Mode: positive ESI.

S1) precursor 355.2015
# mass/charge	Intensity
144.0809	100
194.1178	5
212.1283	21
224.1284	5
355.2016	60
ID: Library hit: Yohimbine; C21H26N2O3; [M+H]+; COC(=O)C1C(O)CCC2CN3CCc4c([nH]c5ccccc45)C3CC21. Belongs to Yohimbine alkaloids. Retention time: 211 s.
Peak formulas, by exact mass: m/z 144.0809 C10H10N+ | m/z 194.1178 C11H16NO2+ | m/z 212.1283 C11H18NO3+ | m/z 224.1284 C12H18NO3+ | m/z 355.2016 C21H27N2O3+ (precursor)

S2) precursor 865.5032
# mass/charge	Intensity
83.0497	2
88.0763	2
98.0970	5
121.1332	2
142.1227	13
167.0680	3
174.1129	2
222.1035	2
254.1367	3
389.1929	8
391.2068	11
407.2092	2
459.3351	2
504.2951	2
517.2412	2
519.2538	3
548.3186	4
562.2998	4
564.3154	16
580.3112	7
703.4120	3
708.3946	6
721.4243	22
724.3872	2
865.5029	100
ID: Spiramycin, C43H74N2O14, [M+Na]+, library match (level 2). SMILES COC1C(O)CC(=O)OC(C)CC=CC=CC(OC2CCC(N(C)C)C(C)O2)C(C)CC(CC=O)C1OC1OC(C)C(OC2CC(C)(O)C(O)C(C)O2)C(N(C)C)C1O. Class: Organic oxygen compounds > Organooxygen compounds. Retention time: 239 s.
Peak formulas, by exact mass: m/z 83.0497 C5H7O+ | m/z 88.0763 C4H10NO+ | m/z 98.0970 C6H12N+ | m/z 142.1227 C8H16NO+ (piece *C1CCC(N(C)C)C(C)O1) | m/z 174.1129 C8H16NO3+ | m/z 254.1367 C11H21NNaO4+ | m/z 548.3186 C28H47NNaO8+ | m/z 562.2998 C28H45NNaO9+ | m/z 564.3154 C28H47NNaO9+ | m/z 721.4243 C36H62N2NaO11+ | m/z 865.5029 C43H74N2NaO14+ (precursor)

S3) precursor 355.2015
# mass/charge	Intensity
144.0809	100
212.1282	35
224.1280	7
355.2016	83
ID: Level 2: Yohimbine | C21H26N2O3 | [M+H]+ | COC(=O)C1C(O)CCC2CN3CCc4c([nH]c5ccccc45)C3CC21. Retention time: 232 s.
Peak formulas, by exact mass: m/z 144.0809 C10H10N+ | m/z 212.1282 C11H18NO3+ | m/z 224.1280 C12H18NO3+ | m/z 355.2016 C21H27N2O3+ (precursor)

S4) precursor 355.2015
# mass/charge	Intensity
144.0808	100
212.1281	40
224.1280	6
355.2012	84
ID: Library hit: Yohimbine; C21H26N2O3; [M+H]+; COC(=O)C1C(O)CCC2CN3CCc4c([nH]c5ccccc45)C3CC21. Retention time: 226 s.
Peak formulas, by exact mass: m/z 144.0808 C10H10N+ | m/z 212.1281 C11H18NO3+ | m/z 224.1280 C12H18NO3+ | m/z 355.2012 C21H27N2O3+ (precursor)

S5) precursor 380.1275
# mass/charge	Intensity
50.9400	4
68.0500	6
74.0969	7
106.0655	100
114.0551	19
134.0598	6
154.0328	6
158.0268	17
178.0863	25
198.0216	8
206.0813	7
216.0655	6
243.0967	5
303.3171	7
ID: Ion formula probably C17H22N3O5S+. Confidence 0.60. Retention time: 204 s.
Peak formulas, by exact mass: m/z 68.0500 C4H6N+ | m/z 74.0969 C4H12N+ | m/z 106.0655 C7H8N+ | m/z 114.0551 C5H8NO2+ | m/z 134.0598 C8H8NO+ | m/z 154.0328 C7H8NOS+ | m/z 158.0268 C6H8NO2S+ | m/z 178.0863 C10H12NO2+ | m/z 198.0216 C8H8NO3S+ | m/z 206.0813 C11H12NO3+

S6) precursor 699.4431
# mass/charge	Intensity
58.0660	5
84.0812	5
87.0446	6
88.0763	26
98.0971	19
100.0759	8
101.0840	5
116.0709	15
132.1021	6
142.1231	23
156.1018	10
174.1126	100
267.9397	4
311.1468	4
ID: C36H62N2O11, [M+H]+, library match (level 2). SMILES COC1C(O)CC(=O)OC(C)CC=CC=CC(OC2CCC(N(C)C)C(C)O2)C(C)CC(CC=O)C1OC1OC(C)C(O)C(N(C)C)C1O. Retention time: 209 s.
Peak formulas, by exact mass: m/z 58.0660 C3H8N+ | m/z 84.0812 C5H10N+ | m/z 88.0763 C4H10NO+ | m/z 98.0971 C6H12N+ | m/z 100.0759 C5H10NO+ | m/z 116.0709 C5H10NO2+ | m/z 132.1021 C6H14NO2+ | m/z 142.1231 C8H16NO+ (piece *C1CCC(N(C)C)C(C)O1) | m/z 156.1018 C8H14NO2+ | m/z 174.1126 C8H16NO3+ (piece *C1OC(C)C(O)C(N(C)C)C1O)

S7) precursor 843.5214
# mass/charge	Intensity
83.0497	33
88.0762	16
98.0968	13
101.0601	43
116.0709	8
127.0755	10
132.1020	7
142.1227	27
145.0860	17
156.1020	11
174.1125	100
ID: Neutral formula C43H74N2O14 ([M+H]+); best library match Spiramycin, SMILES COC1C(O)CC(=O)OC(C)CC=CC=CC(OC2CCC(N(C)C)C(C)O2)C(C)CC(CC=O)C1OC1OC(C)C(OC2CC(C)(O)C(O)C(C)O2)C(N(C)C)C1O. Belongs to Organic oxygen compounds > Organooxygen compounds. Retention time: 237 s.
Peak formulas, by exact mass: m/z 83.0497 C5H7O+ | m/z 88.0762 C4H10NO+ | m/z 98.0968 C6H12N+ | m/z 101.0601 C5H9O2+ | m/z 116.0709 C5H10NO2+ | m/z 127.0755 C7H11O2+ | m/z 132.1020 C6H14NO2+ | m/z 142.1227 C8H16NO+ (piece *C1CCC(N(C)C)C(C)O1) | m/z 145.0860 C7H13O3+ (piece *C1CC(C)(O)C(O)C(C)O1) | m/z 156.1020 C8H14NO2+ | m/z 174.1125 C8H16NO3+

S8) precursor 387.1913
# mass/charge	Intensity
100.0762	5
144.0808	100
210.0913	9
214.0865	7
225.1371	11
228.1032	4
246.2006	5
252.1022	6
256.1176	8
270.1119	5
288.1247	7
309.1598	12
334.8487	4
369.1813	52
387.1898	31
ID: C21H27N2O5+; most likely C21H26N2O5 as [M+H]+. No structure assigned. Confidence 0.94. Retention time: 238 s.
Peak formulas, by exact mass: m/z 100.0762 C5H10NO+ | m/z 144.0808 C10H10N+ | m/z 210.0913 C14H12NO+ | m/z 214.0865 C13H12NO2+ | m/z 225.1371 C12H19NO3+• | m/z 228.1032 C14H14NO2+ | m/z 252.1022 C16H14NO2+ | m/z 256.1176 C12H18NO5+ | m/z 270.1119 C16H16NO3+ | m/z 309.1598 C19H21N2O2+ loss of C2H6O3 | m/z 369.1813 C21H25N2O4+ loss of H2O | m/z 387.1898 C21H27N2O5+ (precursor)

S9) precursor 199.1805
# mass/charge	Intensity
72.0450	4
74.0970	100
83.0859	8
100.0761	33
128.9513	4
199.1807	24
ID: C11H23N2O+; most likely C11H22N2O as [M+H]+. No structure assigned. Confidence 0.95. Retention time: 198 s.
Ranked candidates for C11H22N2O [M+H]+: 3-cyclohexyl-1,1-diethylurea, CCN(CC)C(=O)NC1CCCCC1 (0.20) | other (0.80)
Peak formulas, by exact mass: m/z 72.0450 C3H6NO+ | m/z 74.0970 C4H12N+ | m/z 83.0859 C6H11+ | m/z 100.0761 C5H10NO+ loss of C6H13N | m/z 199.1807 C11H23N2O+ (precursor)

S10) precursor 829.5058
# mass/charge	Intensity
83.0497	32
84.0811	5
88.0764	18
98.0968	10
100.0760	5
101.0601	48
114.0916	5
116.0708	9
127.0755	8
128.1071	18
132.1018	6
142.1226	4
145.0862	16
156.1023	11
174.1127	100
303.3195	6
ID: Ion formula C42H73N2O14+; adduct and structure open. Likely class: Organooxygen compounds. Confidence 1.00. Retention time: 235 s.
Peak formulas, by exact mass: m/z 83.0497 C5H7O+ | m/z 84.0811 C5H10N+ | m/z 88.0764 C4H10NO+ | m/z 98.0968 C6H12N+ | m/z 100.0760 C5H10NO+ | m/z 101.0601 C5H9O2+ | m/z 114.0916 C6H12NO+ | m/z 116.0708 C5H10NO2+ | m/z 127.0755 C7H11O2+ | m/z 128.1071 C7H14NO+ | m/z 132.1018 C6H14NO2+ | m/z 142.1226 C8H16NO+ | m/z 145.0862 C7H13O3+ | m/z 156.1023 C8H14NO2+ | m/z 174.1127 C8H16NO3+

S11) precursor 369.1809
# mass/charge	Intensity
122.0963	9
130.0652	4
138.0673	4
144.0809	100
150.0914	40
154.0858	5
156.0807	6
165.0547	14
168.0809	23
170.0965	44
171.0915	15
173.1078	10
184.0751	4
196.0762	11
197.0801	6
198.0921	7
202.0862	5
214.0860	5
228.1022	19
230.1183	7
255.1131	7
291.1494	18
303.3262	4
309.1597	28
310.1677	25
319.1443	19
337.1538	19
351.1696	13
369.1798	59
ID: Ion formula C21H25N2O4+; adduct and structure open. Confidence 1.00. Retention time: 230 s.
Peak formulas, by exact mass: m/z 122.0963 C8H12N+ | m/z 130.0652 C9H8N+ | m/z 144.0809 C10H10N+ | m/z 150.0914 C9H12NO+ | m/z 154.0858 C8H12NO2+ | m/z 156.0807 C11H10N+ | m/z 165.0547 C9H9O3+ | m/z 168.0809 C12H10N+ | m/z 170.0965 C12H12N+ | m/z 171.0915 C11H11N2+ | m/z 173.1078 C11H13N2+ | m/z 184.0751 C12H10NO+ | m/z 196.0762 C13H10NO+ | m/z 197.0801 C10H13O4+ | m/z 198.0921 C13H12NO+ | m/z 202.0862 C12H12NO2+ | m/z 214.0860 C13H12NO2+ | m/z 228.1022 C14H14NO2+ | m/z 230.1183 C14H16NO2+ | m/z 255.1131 C15H15N2O2+ | m/z 291.1494 C19H19N2O+ loss of C2H6O3 | m/z 309.1597 C19H21N2O2+ loss of C2H4O2 | m/z 310.1677 C19H22N2O2+• | m/z 319.1443 C20H19N2O2+ loss of CH6O2 | m/z 369.1798 C21H25N2O4+ (precursor)

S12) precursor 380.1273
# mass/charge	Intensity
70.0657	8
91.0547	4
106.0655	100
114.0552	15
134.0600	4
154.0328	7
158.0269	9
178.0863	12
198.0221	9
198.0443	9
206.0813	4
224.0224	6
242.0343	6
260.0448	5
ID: C17H22N3O5S+; most likely C17H21N3O5S as [M+H]+. No structure assigned. Likely class: Carboxylic acids and derivatives. Confidence 0.95. Retention time: 198 s.
Ranked candidates for C17H21N3O5S [M+H]+: COC(=O)C(NC(=O)C(N)c1ccccc1)C1NC(C(=O)O)=C(C)CS1 (in silico) (0.07) | COC1(NC(=O)C(N)c2ccccc2)C(=O)N2C(C(=O)O)C(C)(C)SC21 (0.06) | other (0.87)
Peak formulas, by exact mass: m/z 70.0657 C4H8N+ | m/z 91.0547 C7H7+ | m/z 106.0655 C7H8N+ | m/z 114.0552 C5H8NO2+ | m/z 134.0600 C8H8NO+ | m/z 154.0328 C7H8NOS+ | m/z 158.0269 C6H8NO2S+ | m/z 178.0863 C10H12NO2+ | m/z 198.0221 C8H8NO3S+ | m/z 198.0443 C5H12NO5S+ | m/z 206.0813 C11H12NO3+

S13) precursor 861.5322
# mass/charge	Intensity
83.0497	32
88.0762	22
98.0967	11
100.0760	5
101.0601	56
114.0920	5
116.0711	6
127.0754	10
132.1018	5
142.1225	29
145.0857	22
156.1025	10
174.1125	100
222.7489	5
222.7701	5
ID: Ion formula C43H77N2O15+; adduct and structure open. Confidence 1.00. Retention time: 239 s.
Peak formulas, by exact mass: m/z 83.0497 C5H7O+ | m/z 88.0762 C4H10NO+ | m/z 98.0967 C6H12N+ | m/z 100.0760 C5H10NO+ | m/z 101.0601 C5H9O2+ | m/z 114.0920 C6H12NO+ | m/z 116.0711 C5H10NO2+ | m/z 127.0754 C7H11O2+ | m/z 132.1018 C6H14NO2+ | m/z 142.1225 C8H16NO+ | m/z 145.0857 C7H13O3+ | m/z 156.1025 C8H14NO2+ | m/z 174.1125 C8H16NO3+

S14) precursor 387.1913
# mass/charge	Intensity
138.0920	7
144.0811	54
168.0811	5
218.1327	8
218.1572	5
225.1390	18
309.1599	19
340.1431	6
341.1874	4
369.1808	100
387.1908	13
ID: C21H27N2O5+; most likely C21H26N2O5 as [M+H]+. No structure assigned. Confidence 0.98. Retention time: 222 s.
Peak formulas, by exact mass: m/z 138.0920 C8H12NO+ | m/z 144.0811 C10H10N+ | m/z 168.0811 C12H10N+ | m/z 225.1390 C15H17N2+ | m/z 309.1599 C19H21N2O2+ loss of C2H6O3 | m/z 369.1808 C21H25N2O4+ loss of H2O | m/z 387.1908 C21H27N2O5+ (precursor)

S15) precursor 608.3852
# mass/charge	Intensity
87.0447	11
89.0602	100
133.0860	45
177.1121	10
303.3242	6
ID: C26H54O14, seen as [M+NH4]+; assigned to HO-PEG13-OH, OCCOCCOCCOCCOCCOCCOCCOCCOCCOCCOCCOCCOCCO. Likely class: Organooxygen compounds. Confidence 0.97. Retention time: 234 s.
Ranked candidates for C26H54O14 [M+NH4]+: HO-PEG13-OH, OCCOCCOCCOCCOCCOCCOCCOCCOCCOCCOCCOCCOCCO (0.97) | other (0.03)
Peak formulas, by exact mass: m/z 87.0447 C4H7O2+ | m/z 89.0602 C4H9O2+ (piece *CCOCCO) | m/z 133.0860 C6H13O3+ (piece *CCOCCOCCO) | m/z 177.1121 C8H17O4+ (piece *CCOCCOCCOCCO)

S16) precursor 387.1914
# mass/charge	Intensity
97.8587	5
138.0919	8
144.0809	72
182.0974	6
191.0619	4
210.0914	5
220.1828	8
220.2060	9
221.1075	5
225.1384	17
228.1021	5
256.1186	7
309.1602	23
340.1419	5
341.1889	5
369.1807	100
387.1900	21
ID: C21H27N2O5+; most likely C21H26N2O5 as [M+H]+. No structure assigned. Confidence 0.96. Retention time: 228 s.
Peak formulas, by exact mass: m/z 138.0919 C8H12NO+ | m/z 144.0809 C10H10N+ | m/z 182.0974 C13H12N+ | m/z 210.0914 C14H12NO+ | m/z 221.1075 C15H13N2+ | m/z 225.1384 C15H17N2+ | m/z 228.1021 C14H14NO2+ | m/z 256.1186 C12H18NO5+ | m/z 309.1602 C19H21N2O2+ loss of C2H6O3 | m/z 369.1807 C21H25N2O4+ loss of H2O | m/z 387.1900 C21H27N2O5+ (precursor)

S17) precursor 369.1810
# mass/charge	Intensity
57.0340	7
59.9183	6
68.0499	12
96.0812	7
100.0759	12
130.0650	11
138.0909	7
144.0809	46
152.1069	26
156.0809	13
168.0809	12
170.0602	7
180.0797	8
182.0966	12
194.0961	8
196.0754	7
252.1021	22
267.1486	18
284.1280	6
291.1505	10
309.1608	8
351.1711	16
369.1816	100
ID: C21H25N2O4+; most likely C21H24N2O4 as [M+H]+. No structure assigned. Confidence 0.94. Retention time: 212 s.
Peak formulas, by exact mass: m/z 57.0340 C3H5O+ | m/z 68.0499 C4H6N+ | m/z 96.0812 C6H10N+ | m/z 100.0759 C5H10NO+ | m/z 130.0650 C9H8N+ | m/z 138.0909 C8H12NO+ | m/z 144.0809 C10H10N+ | m/z 152.1069 C9H14NO+ | m/z 156.0809 C11H10N+ | m/z 168.0809 C12H10N+ | m/z 170.0602 C11H8NO+ | m/z 182.0966 C13H12N+ | m/z 194.0961 C14H12N+ | m/z 196.0754 C13H10NO+ | m/z 252.1021 C16H14NO2+ | m/z 267.1486 C17H19N2O+ | m/z 284.1280 C17H18NO3+ loss of C4H7NO | m/z 291.1505 C19H19N2O+ loss of C2H6O3 | m/z 309.1608 C19H21N2O2+ loss of C2H4O2 | m/z 351.1711 C21H23N2O3+ loss of H2O | m/z 369.1816 C21H25N2O4+ (precursor)

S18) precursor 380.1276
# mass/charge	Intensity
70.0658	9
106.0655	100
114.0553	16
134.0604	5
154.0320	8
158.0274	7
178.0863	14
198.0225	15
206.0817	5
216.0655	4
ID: C17H22N3O5S+; most likely C17H21N3O5S as [M+H]+. No structure assigned. Likely class: Carboxylic acids and derivatives. Confidence 0.97. Retention time: 193 s.
Ranked candidates for C17H21N3O5S [M+H]+: COC(=O)C(NC(=O)C(N)c1ccccc1)C1NC(C(=O)O)=C(C)CS1 (in silico) (0.07) | COC1(NC(=O)C(N)c2ccccc2)C(=O)N2C(C(=O)O)C(C)(C)SC21 (0.06) | other (0.87)
Peak formulas, by exact mass: m/z 70.0658 C4H8N+ | m/z 106.0655 C7H8N+ | m/z 114.0553 C5H8NO2+ | m/z 134.0604 C8H8NO+ | m/z 154.0320 C7H8NOS+ | m/z 158.0274 C6H8NO2S+ | m/z 178.0863 C10H12NO2+ | m/z 198.0225 C8H8NO3S+ | m/z 206.0817 C11H12NO3+

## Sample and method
Mass spectrometer: Q Exactive HF
Preparation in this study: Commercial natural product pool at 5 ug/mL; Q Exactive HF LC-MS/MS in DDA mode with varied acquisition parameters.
Material: commercial natural products pool
Method: DDA, Top 5
Dose: 5 ug/mL
Dataset: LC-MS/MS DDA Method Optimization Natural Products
